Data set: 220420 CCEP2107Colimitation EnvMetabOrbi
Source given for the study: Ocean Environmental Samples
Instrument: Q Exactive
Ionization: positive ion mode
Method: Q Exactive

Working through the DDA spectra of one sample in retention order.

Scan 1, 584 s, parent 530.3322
S (> 25 %)	241.195 [C18H25+]	259.206	161.133 [C12H17+]	119.086 [C9H11+]	133.101 [C10H13+]	175.148 [C13H19+]	105.070 [C8H9+]	95.086 [C7H11+]	147.117 [C11H15+]	121.101 [C9H13+]	159.117 [C12H15+]	81.070 [C6H9+]	171.117 [C13H15+]	145.101 [C11H13+]	107.086 [C8H11+]	93.070 [C7H9+]	109.101 [C8H13+]	131.086 [C10H11+]
Annotation: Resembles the [M+NH4]+ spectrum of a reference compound (C=C1C(OC2OC(CO)C(O)C(O)C2O)CC2C(C)(C)C(O)CCC2(C)C1CCC(C)=CCO, m/z 502.3374); the precursor differs by +CO. Ion C27H48NO9+, neutral C27H44O9. The formula is firmer than the structure.

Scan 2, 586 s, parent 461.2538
S (> 25 %)	107.086 [C8H11+]	95.086 [C7H11+]	109.101 [C8H13+]	81.070 [C6H9+]	119.086 [C9H11+]	93.070 [C7H9+]	133.101 [C10H13+]	121.101 [C9H13+]	149.096 [C10H13O+]	145.101 [C11H13+]	105.070 [C8H9+]	461.256 [precursor]	135.080 [C9H11O+]	123.081 [C8H11O+]	171.117 [C13H15+]	157.101 [C12H13+]	159.117 [C12H15+]	147.117 [C11H15+]
Annotation: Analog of Atranone B (COC1=C(C(C)C)C2CC=C(C)C3OC(C)(O)C4C(=O)OC(=C(C)CCC2(C)OC1=O)C34); mass difference +14.0157, +CH2. Formula C26H36O7, [M+H]+. The scaffold is a hypothesis.

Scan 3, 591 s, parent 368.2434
S (> 25 %)	319.191 [C19H27O4+ (loss of CH7NO)]	301.180 [C19H25O3+ (loss of CH9NO2)]	351.217 [C20H31O5+ (loss of NH3)]	333.206 [C20H29O4+ (loss of H2O + NH3)]	245.154	259.133	319.154	119.086 [C9H11+]	273.185 [C18H25O2+ (loss of C2H9NO3)]	277.180 [C17H25O3+ (loss of C3H9NO2)]	107.086 [C8H11+]	135.081 [C9H11O+]	109.101 [C8H13+]	121.101 [C9H13+]	133.101 [C10H13+]	81.070 [C6H9+]	161.096 [C11H13O+]	171.117 [C13H15+]
Annotation: Likely formula C20H30O5 ([M+NH4]+, ion C20H34NO5+). Confidence 1.00.

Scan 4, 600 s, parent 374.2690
S (> 25 %)	149.096 [C10H13O+]	194.118 [C11H16NO2+]	177.091 [C11H13O2+]	121.101 [C9H13+]
M (5–25 %)	93.070 [C7H9+]	107.086 [C8H11+]	95.049 [C6H7O+]	339.194	135.081 [C9H11O+]	81.070 [C6H9+]	133.101 [C10H13+]	119.086 [C9H11+]	100.076 [C5H10NO+]	145.101 [C11H13+]	329.196	135.117 [C10H15+]	95.086 [C7H11+]	357.207
Annotation: The ion is C23H36NO3+. Confidence 0.99.

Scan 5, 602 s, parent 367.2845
S (> 25 %)	331.263 [C22H35O2+ (loss of 2 H2O)]	173.133 [C13H17+]	185.133 [C14H17+]	95.086 [C7H11+]	119.086 [C9H11+]	109.101 [C8H13+]	161.133 [C12H17+]	107.086 [C8H11+]	159.117 [C12H15+]	145.101 [C11H13+]	313.253 [C22H33O+ (loss of 3 H2O)]	301.253 [C21H33O+ (loss of CH6O3)]	105.070 [C8H9+]	81.070 [C6H9+]	131.086 [C10H11+]	121.101 [C9H13+]	93.070 [C7H9+]	187.148 [C14H19+]
Annotation: The ion is C22H39O4+. Confidence 1.00.

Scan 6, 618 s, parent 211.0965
S (> 25 %)	211.096 [precursor]	151.076 [C9H11O2+ (loss of C2H4O2)]	101.023 [C4H5O3+]	95.086 [C7H11+]	123.080 [C8H11O+ (loss of C3H4O3)]	111.080 [C7H11O+]	109.065 [C7H9O+]	143.034 [C6H7O4+ (loss of C5H8)]
M (5–25 %)	183.101 [C10H15O3+ (loss of CO)]	137.060 [C8H9O2+ (loss of C3H6O2)]	105.070 [C8H9+]	141.055 [C7H9O3+ (loss of C4H6O)]	151.112	81.070 [C6H9+]	169.101	109.101 [C8H13+]	93.070 [C7H9+]	133.101 [C10H13+ (loss of CH2O4)]
Annotation: The ion is C11H15O4+. Confidence 1.00.

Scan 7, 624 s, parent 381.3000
S (> 25 %)	119.086 [C9H11+]	133.101 [C10H13+]	107.086 [C8H11+]	109.101 [C8H13+]	95.086 [C7H11+]	121.101 [C9H13+]	145.101 [C11H13+]	159.117 [C12H15+]	105.070 [C8H9+]	175.148 [C13H19+]	81.070 [C6H9+]	93.070 [C7H9+]	157.101 [C12H13+]	187.148 [C14H19+]	315.269 [C22H35O+ (loss of CH6O3)]	131.085 [C10H11+]	173.133 [C13H17+]	135.117 [C10H15+]
Annotation: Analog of Radiclonic acid (CCC(C)CC(C)CC(CO)CC(C)C=C(C)C=C(CC(C)C(=O)O)C(=O)O); mass difference -15.9949, -O. Ion C23H41O4+, neutral C23H40O4. The formula is firmer than the structure.

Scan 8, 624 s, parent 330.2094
S (> 25 %)	169.105 [C10H17S+]	229.126 [C12H21O2S+]
M (5–25 %)	246.153 [C12H24NO2S+ (loss of C5H8O)]	270.189 [C15H28NOS+ (loss of C2H4O2)]	330.213 [precursor]	135.117 [C10H15+]	186.131 [C10H20NS+]	95.086 [C7H11+]	298.187	107.086 [C8H11+]	81.070 [C6H9+]	93.070 [C7H9+]	109.101 [C8H13+]	127.058 [C7H11S+]	263.202 [C17H27O2+ (loss of H5NOS)]	102.091 [C5H12NO+]	281.214
W (≤ 5 %)	281.156
Annotation: Likely formula C17H31NO3S ([M+H]+, ion C17H32NO3S+). Confidence 0.90.

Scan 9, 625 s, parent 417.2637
S (> 25 %)	399.254 [C25H35O4+ (loss of H2O)]	95.086 [C7H11+]	107.086 [C8H11+]	133.101 [C10H13+]	119.086 [C9H11+]	159.117 [C12H15+]	81.070 [C6H9+]	109.101 [C8H13+]	121.101 [C9H13+]	132.102	145.101 [C11H13+]	93.070 [C7H9+]	135.080 [C9H11O+]	85.065 [C5H9O+]	157.101 [C12H13+]	171.117 [C13H15+]	151.112 [C10H15O+]	111.081 [C7H11O+]
Annotation: The ion is C25H37O5+. Confidence 0.99.

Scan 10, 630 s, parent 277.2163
S (> 25 %)	277.216 [precursor]	95.086 [C7H11+]
M (5–25 %)	113.096 [C7H13O+]	149.096 [C10H13O+]	203.107	203.143 [C14H19O+ (loss of C4H10O)]	121.101 [C9H13+]	259.205 [C18H27O+ (loss of H2O)]	109.101 [C8H13+]	201.164 [C15H21+ (loss of C3H8O2)]	107.086 [C8H11+]	119.086 [C9H11+]	185.132	161.096 [C11H13O+]	217.159 [C15H21O+ (loss of C3H8O)]	145.101 [C11H13+]	159.117 [C12H15+]	133.101 [C10H13+]
Annotation: The ion is C18H29O2+. Confidence 1.00.

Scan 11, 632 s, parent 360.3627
S (> 25 %)	360.363 [precursor]	91.054 [C7H7+]
M (5–25 %)	268.300 [C18H38N+ (loss of C7H8)]	251.144
W (≤ 5 %)	283.170	311.164	163.075	311.201	111.044	279.196	109.101 [C8H13+]	279.139	95.085 [C7H11+]	209.133	121.101 [C9H13+]	107.086 [C8H11+]	119.086 [C9H11+]	81.070
Annotation: The ion is C25H46N+. Likely class: Benzene and substituted derivatives. Confidence 0.99.

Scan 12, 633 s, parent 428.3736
S (> 25 %)	311.295 [C20H39O2+]	428.374 [precursor]
M (5–25 %)	87.044 [C4H7O2+]	221.117	135.081 [C9H11O+]	107.086 [C8H11+]	95.086 [C7H11+]	103.039 [C4H7O3+]
W (≤ 5 %)	121.065 [C8H9O+]	109.101 [C8H13+]	121.101 [C9H13+]	81.070 [C6H9+]	153.091 [C9H13O2+]	149.096 [C10H13O+]	285.134	119.085	161.096	133.101
Annotation: Tentative composition C25H50NO4+. Confidence 0.80.

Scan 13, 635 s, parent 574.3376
S (> 25 %)	144.066 [C6H10NO3+]	105.070 [C8H9+]
M (5–25 %)	190.070 [C7H12NO5+]	107.086 [C8H11+]	145.101 [C11H13+]	95.086 [C7H11+]	133.101 [C10H13+]	81.070 [C6H9+]	109.101 [C8H13+]	95.049 [C6H7O+]	93.070 [C7H9+]	119.086 [C9H11+]	109.065 [C7H9O+]	91.054 [C7H7+]	135.117 [C10H15+]	163.112 [C11H15O+]	99.044 [C5H7O2+]	79.054 [C6H7+]
Annotation: The ion is C32H48NO8+. Confidence 0.91.

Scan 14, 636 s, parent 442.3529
S (> 25 %)	271.154 [C14H23O5+]	121.065 [C8H9O+]	107.086 [C8H11+]	442.349 [precursor]	121.101 [C9H13+]	109.101 [C8H13+]	165.091 [C10H13O2+]	89.060	95.086 [C7H11+]	309.279 [C20H37O2+]	93.070 [C7H9+]	133.101 [C10H13+]	81.070 [C6H9+]
M (5–25 %)	123.117 [C9H15+]	95.049 [C6H7O+]	119.086 [C9H11+]	135.081 [C9H11O+]	171.117 [C13H15+]
Annotation: The ion is C25H48NO5+. Confidence 1.00.

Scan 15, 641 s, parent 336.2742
S (> 25 %)	151.097 [C6H15O4+]	89.060
M (5–25 %)	133.086	117.055 [C5H9O3+]
W (≤ 5 %)	107.070 [C4H11O3+]	85.101
Annotation: The ion is C17H38NO5+. Likely class: Carboxylic acids and derivatives. Confidence 0.99.

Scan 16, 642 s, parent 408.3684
S (> 25 %)	195.123 [C8H19O5+]	89.060	363.311 [C20H43O5+ (loss of C2H7N)]
M (5–25 %)	133.086	85.101 [C6H13+]	229.216	243.232	408.366 [precursor]	287.258	241.216	131.107 [C7H15O2+]	103.076 [C5H11O2+]	107.070 [C4H11O3+]	177.112
W (≤ 5 %)	81.070 [C6H9+]	151.097	121.101	83.086
Annotation: Likely formula C22H46O5 ([M+NH4]+, ion C22H50NO5+). Confidence 0.91.
Possible structures for C22H46O5 [M+NH4]+ (probability): 2-[2-[2-(2-tetradecoxyethoxy)ethoxy]ethoxy]ethanol, CCCCCCCCCCCCCCOCCOCCOCCOCCO, p=23%; not listed, p=77%

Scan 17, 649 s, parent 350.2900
S (> 25 %)	85.101 [C6H13+]	151.097 [C6H15O4+]	89.060	117.055 [C5H9O3+]
M (5–25 %)	133.086	333.301	103.075 [C5H11O2+]	243.232 [C15H31O2+]	87.081 [C5H11O+]	99.117 [C7H15+]	131.071 [C6H11O3+]	141.164 [C10H21+]	333.264 [C18H37O5+ (loss of NH3)]	117.091 [C6H13O2+]
W (≤ 5 %)	193.108 [C8H17O5+]	135.066 [C5H11O4+]	97.102 [C7H13+]	107.071
Annotation: Likely formula C18H36O5 ([M+NH4]+, ion C18H40NO5+). Confidence 0.96.

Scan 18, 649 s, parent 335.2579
S (> 25 %)	303.232 [C20H31O2+ (loss of CH4O)]
M (5–25 %)	335.260 [precursor]	275.237 [C19H31O+ (loss of C2H4O2)]	107.086 [C8H11+]	81.070 [C6H9+]	95.086 [C7H11+]	121.101 [C9H13+]	109.101 [C8H13+]	133.102 [C10H13+]	191.143	135.117 [C10H15+]
W (≤ 5 %)	119.086 [C9H11+]	149.096	285.221 [C20H29O+ (loss of CH6O2)]	147.117 [C11H15+]	175.148 [C13H19+]	105.070 [C8H9+]	177.128
Annotation: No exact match. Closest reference: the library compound, C=C1CCC2C(C)(C)CCCC2(C)C1CCC(=CC(=O)OC)COC(C)=O ([M+H]+ 377.2686), shifted by -42.0106 (-C2H2O). That gives C21H34O3 ([M+H]+). The formula is firmer than the structure.

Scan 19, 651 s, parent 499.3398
S (> 25 %)	89.060 [C4H9O2+]	145.122 [C8H17O2+]
M (5–25 %)	243.099 [C8H20O6P+]	387.214 [C16H36O8P+]	313.727
W (≤ 5 %)	98.984 [H4O4P+]	95.086	101.096	187.037	131.107	163.112	119.086	81.070	313.760	107.086	133.101	183.117	313.684
Annotation: Likely formula C24H51O8P ([M+H]+, ion C24H52O8P+). Likely class: Organic phosphoric acids and derivatives. Confidence 0.92.

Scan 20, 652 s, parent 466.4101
S (> 25 %)	239.149 [C10H23O6+]	89.060	133.086	255.232 [C16H31O2+]
M (5–25 %)	466.412 [precursor]	177.113
W (≤ 5 %)	421.354 [C23H49O6+ (loss of C2H7N)]	195.122 [C8H19O5+]	151.097 [C6H15O4+]	85.101	95.086	109.101	107.085	161.133	159.117
Annotation: Likely formula C25H52O6 ([M+NH4]+, ion C25H56NO6+). Likely class: Organooxygen compounds. Confidence 0.95.
Possible structures for C25H52O6 [M+NH4]+ (probability): CCCCCCCCCCCCCCCOCCOCCOCCOCCOCCO, p=44%; not listed, p=56%

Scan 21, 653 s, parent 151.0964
S (> 25 %)	151.098 [precursor]	111.079	110.071 [C5H8N3+ (loss of C2H3N)]	89.060
M (5–25 %)	124.087 [C6H10N3+ (loss of HCN)]	134.071 [C7H8N3+ (loss of NH3)]	122.072 [C6H8N3+ (loss of CH3N)]	128.019	93.045 [C5H5N2+ (loss of C2H6N2)]	81.045 [C4H5N2+ (loss of C3H6N2)]	86.035	83.060 [C4H7N2+ (loss of C3H4N2)]	109.076 [C6H9N2+ (loss of CH2N2)]	100.025
W (≤ 5 %)	81.070	110.035	108.056 [C5H6N3+ (loss of C2H5N)]	110.008
Annotation: The ion is C7H11N4+. Confidence 0.91.

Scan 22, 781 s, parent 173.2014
S (> 25 %)	100.112 [C6H14N+ (loss of C4H11N)]	128.143 [C8H18N+ (loss of C2H7N)]
M (5–25 %)	149.941	173.201 [precursor]	131.930	86.097 [C5H12N+ (loss of C5H13N)]	90.903
Annotation: Likely formula C10H24N2 ([M+H]+, ion C10H25N2+). Likely class: Organonitrogen compounds. Confidence 0.99.

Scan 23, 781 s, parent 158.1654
S (> 25 %)	98.097 [C6H12N+ (loss of C2H8N2)]	111.968	141.138 [C8H17N2+ (loss of NH3)]
M (5–25 %)	129.979	158.165 [precursor]	87.092 [C4H11N2+ (loss of C4H9N)]	102.091	115.123 [C6H15N2+ (loss of C2H5N)]	116.972	106.992	88.953
W (≤ 5 %)	152.969	113.984	147.989	116.107
Annotation: Likely formula C8H19N3 ([M+H]+, ion C8H20N3+). Confidence 0.96.
